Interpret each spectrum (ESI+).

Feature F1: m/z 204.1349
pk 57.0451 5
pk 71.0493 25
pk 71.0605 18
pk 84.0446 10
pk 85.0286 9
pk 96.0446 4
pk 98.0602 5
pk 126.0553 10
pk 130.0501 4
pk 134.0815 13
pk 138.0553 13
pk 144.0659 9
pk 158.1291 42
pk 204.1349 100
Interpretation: C8H18N3O3+; most likely C8H17N3O3 as [M+H]+. No structure assigned. Likely class: Hydroxy acids and derivatives. Retention time: 66 s.
Fragment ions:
57.0451: C2H5N2+ (loss of C6H13NO3)
71.0493: C4H7O+ (loss of C4H11N3O2)
71.0605: C3H7N2+ (loss of C5H11NO3)
84.0446: C4H6NO+ (loss of C4H12N2O2)
85.0286: C4H5O2+ (loss of C4H13N3O)
96.0446: C5H6NO+ (loss of C3H12N2O2)
98.0602: C5H8NO+ (loss of C3H10N2O2)
126.0553: C6H8NO2+ (loss of C2H10N2O)
130.0501: C5H8NO3+ (loss of C3H10N2)
134.0815: C5H12NO3+ (loss of C3H6N2)
144.0659: C6H10NO3+ (loss of C2H8N2)
158.1291: C7H16N3O+ (loss of CH2O2)
204.1349: C8H18N3O3+ precursor
Possible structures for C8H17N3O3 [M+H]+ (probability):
CN=C(NC)NCCCC(O)C(=O)O (in silico) 19%
something else 81%

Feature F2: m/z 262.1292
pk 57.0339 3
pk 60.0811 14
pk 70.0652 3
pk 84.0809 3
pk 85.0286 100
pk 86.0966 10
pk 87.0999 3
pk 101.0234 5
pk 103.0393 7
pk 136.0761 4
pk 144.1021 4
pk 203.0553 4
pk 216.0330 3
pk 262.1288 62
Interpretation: Lipid: CAR 4:1;O2 (C11H19NO6, [M+H]+). Retention time: 66 s.
Fragment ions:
60.0811: C3H10N+
85.0286: C4H5O2+ (loss of C7H15NO4)
86.0966: C5H12N+ (loss of C6H8O6)
101.0234: C4H5O3+ (loss of C7H15NO3)
103.0393: C4H7O3+ (loss of C7H13NO3)
136.0761: C8H10NO+ (loss of C3H10O5)
144.1021: C7H14NO2+ (loss of C4H6O4)
262.1288: C11H20NO6+ precursor

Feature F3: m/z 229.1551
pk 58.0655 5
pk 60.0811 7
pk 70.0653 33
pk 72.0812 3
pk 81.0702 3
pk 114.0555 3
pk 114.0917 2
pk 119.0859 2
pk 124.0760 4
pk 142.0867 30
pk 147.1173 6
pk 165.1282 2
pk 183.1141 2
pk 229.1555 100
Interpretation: Ion formula C11H21N2O3+; adduct and structure open. Likely class: Carboxylic acids and derivatives. Retention time: 72 s.
Fragment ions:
58.0655: C3H8N+ (loss of C8H13NO3)
60.0811: C3H10N+ (loss of C8H11NO3)
70.0653: C4H8N+ (loss of C7H13NO3)
72.0812: C4H10N+ (loss of C7H11NO3)
81.0702: C6H9+ (loss of C5H12N2O3)
114.0555: C5H8NO2+ (loss of C6H13NO)
114.0917: C6H12NO+ (loss of C5H9NO2)
119.0859: C9H11+ (loss of C2H10N2O3)
124.0760: C7H10NO+ (loss of C4H11NO2)
142.0867: C7H12NO2+ (loss of C4H9NO)
183.1141: C9H15N2O2+ (loss of C2H6O)
229.1555: C11H21N2O3+ precursor
Possible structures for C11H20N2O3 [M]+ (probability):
Tmap, CC(C(=O)N1CCCC1C(=O)[O-])[N+](C)(C)C 30%
something else 70%

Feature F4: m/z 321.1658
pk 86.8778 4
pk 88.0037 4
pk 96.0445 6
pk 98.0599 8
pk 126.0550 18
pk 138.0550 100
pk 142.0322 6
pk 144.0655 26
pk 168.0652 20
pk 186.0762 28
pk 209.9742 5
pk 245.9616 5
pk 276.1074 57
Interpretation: Ion formula C13H25N2O7+; adduct and structure open. Likely class: Organooxygen compounds. Retention time: 88 s.
Fragment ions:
88.0037: C2H2NO3+
96.0445: C5H6NO+
98.0599: C5H8NO+
126.0550: C6H8NO2+ (loss of C7H17NO5)
138.0550: C7H8NO2+ (loss of C6H17NO5)
144.0655: C6H10NO3+ (loss of C7H15NO4)
186.0762: C8H12NO4+ (loss of C5H13NO3)

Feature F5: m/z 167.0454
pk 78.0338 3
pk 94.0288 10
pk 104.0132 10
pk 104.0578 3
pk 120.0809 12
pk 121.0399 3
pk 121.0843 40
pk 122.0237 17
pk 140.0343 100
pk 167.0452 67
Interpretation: C7H7N2O3+; most likely C7H6N2O3 as [M+H]+. No structure assigned. Likely class: Pyridines and derivatives. Retention time: 146 s.
Fragment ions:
94.0288: C5H4NO+ (loss of C2H3NO2)
122.0237: C6H4NO2+ (loss of CH3NO)
140.0343: C6H6NO3+ (loss of HCN)
167.0452: C7H7N2O3+ precursor
Possible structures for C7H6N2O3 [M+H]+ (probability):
6-carbamoylpyridine-2-carboxylic acid, NC(=O)c1cccc(C(=O)O)n1 14%
2-carbamoylpyridine-4-carboxylic acid, NC(=O)c1cc(C(=O)O)ccn1 5%
something else 81%

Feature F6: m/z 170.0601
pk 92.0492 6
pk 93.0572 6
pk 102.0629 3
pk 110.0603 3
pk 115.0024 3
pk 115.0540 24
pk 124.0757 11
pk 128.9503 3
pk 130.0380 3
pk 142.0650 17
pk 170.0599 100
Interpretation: Ion formula C11H8NO+; adduct and structure open. Retention time: 180 s.
Fragment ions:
115.0540: C9H7+ (loss of C2HNO)
142.0650: C10H8N+ (loss of CO)
170.0599: C11H8NO+ precursor
Possible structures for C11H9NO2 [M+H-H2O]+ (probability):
Indoleacrylic acid, O=C(O)C=Cc1c[nH]c2ccccc12 26%
3-amino-2-naphthoic acid, Nc1cc2ccccc2cc1C(=O)O 5%
something else 69%

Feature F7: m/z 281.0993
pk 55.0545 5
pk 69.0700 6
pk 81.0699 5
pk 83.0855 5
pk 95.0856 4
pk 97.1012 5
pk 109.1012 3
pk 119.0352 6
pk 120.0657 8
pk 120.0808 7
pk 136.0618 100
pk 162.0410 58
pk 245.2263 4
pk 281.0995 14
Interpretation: C10H13N6O4+; most likely C10H12N6O4 as [M+H]+. No structure assigned. Retention time: 182 s.
Fragment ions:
55.0545: C4H7+
69.0700: C5H9+
81.0699: C6H9+
83.0855: C6H11+ (loss of C4H2N6O4)
120.0657: C4H10NO3+ (loss of C6H3N5O)
162.0410: C6H4N5O+ (loss of C4H9NO3)
281.0995: C10H13N6O4+ precursor
Possible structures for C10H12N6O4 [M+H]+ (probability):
3-hydroxy-2-(7H-purin-6-ylcarbamoylamino)butanoic acid, CC(O)C(NC(=O)Nc1ncnc2nc[nH]c12)C(=O)O 47%
something else 53%

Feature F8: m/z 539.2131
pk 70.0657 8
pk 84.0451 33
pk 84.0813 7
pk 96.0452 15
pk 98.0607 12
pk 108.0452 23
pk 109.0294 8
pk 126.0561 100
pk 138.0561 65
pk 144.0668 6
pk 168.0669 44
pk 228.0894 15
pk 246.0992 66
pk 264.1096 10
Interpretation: Formula C21H34N2O14, ion [M+H]+. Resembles (DAG)(NAM)-None (CC(=O)NC1C(OC2C(CO)OC(O)C(NC(C)=O)C2OC(C)C(=O)O)OC(COC(C)=O)C(O)C1O) but not peak for peak; possibly an isomer. Compound class: Organic oxygen compounds / Organooxygen compounds. Retention time: 186 s.
Fragment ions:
84.0451: C4H6NO+
108.0452: C6H6NO+
126.0561: C6H8NO2+
138.0561: C7H8NO2+
168.0669: C8H10NO3+
228.0894: C10H14NO5+
246.0992: C10H16NO6+

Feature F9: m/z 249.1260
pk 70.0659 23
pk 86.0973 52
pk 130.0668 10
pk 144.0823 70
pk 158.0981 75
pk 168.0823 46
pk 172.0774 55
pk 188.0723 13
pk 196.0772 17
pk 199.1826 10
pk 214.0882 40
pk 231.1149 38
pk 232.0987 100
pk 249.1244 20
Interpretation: Ion formula C13H17N2O3+; adduct and structure open. Retention time: 193 s.
Fragment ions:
70.0659: C4H8N+ (loss of C9H9NO3)
86.0973: C5H12N+ (loss of C8H5NO3)
130.0668: C9H8N+ (loss of C4H9NO3)
144.0823: C10H10N+ (loss of C3H7NO3)
158.0981: C11H12N+ (loss of C2H5NO3)
168.0823: C12H10N+ (loss of CH7NO3)
172.0774: C11H10NO+ (loss of C2H7NO2)
188.0723: C11H10NO2+ (loss of C2H7NO)
196.0772: C13H10NO+ (loss of 2 H2O + NH3)
214.0882: C13H12NO2+ (loss of H2O + NH3)
231.1149: C13H15N2O2+ (loss of H2O)
232.0987: C13H14NO3+ (loss of NH3)
249.1244: C13H17N2O3+ precursor
Possible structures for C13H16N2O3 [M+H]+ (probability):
2-amino-3-[2-(2-hydroxyethyl)-1H-indol-3-yl]propanoic acid, NC(Cc1c(CCO)[nH]c2ccccc12)C(=O)O 20%
something else 80%

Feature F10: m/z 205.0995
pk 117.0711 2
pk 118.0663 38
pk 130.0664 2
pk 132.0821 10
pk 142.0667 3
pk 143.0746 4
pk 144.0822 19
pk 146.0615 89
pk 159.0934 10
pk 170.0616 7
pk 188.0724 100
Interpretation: Ion formula C11H13N2O2+; adduct and structure open. Likely class: Indoles and derivatives. Retention time: 193 s.
Fragment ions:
118.0663: C8H8N+ (loss of C3H5NO2)
132.0821: C9H10N+ (loss of C2H3NO2)
144.0822: C10H10N+ (loss of CH3NO2)
146.0615: C9H8NO+ (loss of C2H5NO)
159.0934: C10H11N2+ (loss of CH2O2)
170.0616: C11H8NO+ (loss of H2O + NH3)
188.0724: C11H10NO2+ (loss of NH3)

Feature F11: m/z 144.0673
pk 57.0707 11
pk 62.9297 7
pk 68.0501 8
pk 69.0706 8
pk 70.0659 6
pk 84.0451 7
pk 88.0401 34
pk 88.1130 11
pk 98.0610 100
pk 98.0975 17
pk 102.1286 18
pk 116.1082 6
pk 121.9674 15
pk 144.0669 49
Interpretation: Ion formula C6H10NO3+; adduct and structure open. Likely class: Carboxylic acids and derivatives. Possibly formed in the source. Retention time: 194 s.
Fragment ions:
57.0707: C4H9+ (loss of C2HNO3)
68.0501: C4H6N+ (loss of C2H4O3)
69.0706: C5H9+ (loss of CHNO3)
70.0659: C4H8N+ (loss of C2H2O3)
84.0451: C4H6NO+ (loss of C2H4O2)
88.0401: C3H6NO2+ (loss of C3H4O)
98.0610: C5H8NO+ (loss of CH2O2)
144.0669: C6H10NO3+ precursor

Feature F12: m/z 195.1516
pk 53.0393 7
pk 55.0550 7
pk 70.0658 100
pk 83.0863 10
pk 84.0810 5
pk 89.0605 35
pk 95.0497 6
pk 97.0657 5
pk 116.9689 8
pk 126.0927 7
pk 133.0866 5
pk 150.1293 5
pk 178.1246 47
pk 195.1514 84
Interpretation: Ion formula C11H19N2O+; adduct and structure open. Retention time: 205 s.
Fragment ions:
53.0393: C4H5+ (loss of C7H14N2O)
55.0550: C4H7+ (loss of C7H12N2O)
70.0658: C4H8N+ (loss of C7H11NO)
83.0863: C6H11+ (loss of C5H8N2O)
84.0810: C5H10N+ (loss of C6H9NO)
95.0497: C6H7O+ (loss of C5H12N2)
97.0657: C6H9O+ (loss of C5H10N2)
126.0927: C7H12NO+ (loss of C4H7N)
150.1293: C10H16N+ (loss of CH3NO)
178.1246: C11H16NO+ (loss of NH3)
195.1514: C11H19N2O+ precursor
Possible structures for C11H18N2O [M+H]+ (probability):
2-amino-N-but-3-ynylcyclohexane-1-carboxamide, C#CCCNC(=O)C1CCCCC1N 7%
3-amino-N-but-3-ynylcyclohexane-1-carboxamide, C#CCCNC(=O)C1CCCC(N)C1 5%
something else 88%

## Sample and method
Species: Mus musculus
Instrument: Q Exactive
Project: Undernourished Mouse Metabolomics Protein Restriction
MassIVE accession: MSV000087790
